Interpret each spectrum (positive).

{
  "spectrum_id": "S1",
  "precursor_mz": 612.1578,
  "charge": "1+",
  "data": {"73.0471": 27.7,"147.0656": [8.4, "C6H11O4+"],"149.0446": [5.1, "C5H9O5+"],"207.0320": 45.8,"208.0331": 11.2,"223.0637": 100.0,"224.0643": 18.7,"225.0429": 68.6,"226.0438": 10.7,"267.0000": 17.2,"281.0508": [80.2, "C9H13O10+"],"282.0514": 21.4,"283.0505": 9.0,"285.0106": 22.3,"286.0092": 5.2,"297.0827": [53.5, "C10H17O10+"],"298.0833": 13.5,"299.0618": [93.0, "C9H15O11+"],"300.0626": 20.6,"301.0603": 10.1,"355.0699": [61.3, "C8H19O15+"],"356.0706": 21.8,"357.0690": 8.6,"371.1026": 17.0,"372.1007": 5.9,"373.0826": 10.3,"595.1378": 4.9}
}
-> Precursor ion composition C26H30NO16+; no structure assigned. RT 19.1 min.

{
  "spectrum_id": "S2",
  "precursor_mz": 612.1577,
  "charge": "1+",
  "data": {"73.0474": 20.2,"149.0439": [4.4, "C5H9O5+"],"207.0320": 39.7,"208.0340": 8.3,"223.0641": 100.0,"224.0642": 20.0,"225.0425": 55.1,"226.0434": 9.2,"266.9999": [18.2, "C7H7O11+"],"281.0518": [65.1, "C9H13O10+"],"282.0516": 20.2,"285.0096": [19.8, "C7H9O12+"],"297.0827": [78.9, "C10H17O10+"],"298.0832": 18.0,"299.0627": 83.5,"300.0634": 20.7,"301.0618": 10.3,"355.0704": [65.9, "C8H19O15+"],"356.0704": 22.5,"357.0693": 11.3,"371.1013": 27.7,"372.1008": 7.6,"373.0805": 13.0,"612.1658": 7.4}
}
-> Formula only (level 4): ion C26H30NO16+; adduct uncertain. RT 19.1 min.

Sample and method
Acquired on: impact
Run type: blank
Study: Burkholderia trimethoprim LB
Tags: Burkholderia, Trimethoprim
Accession: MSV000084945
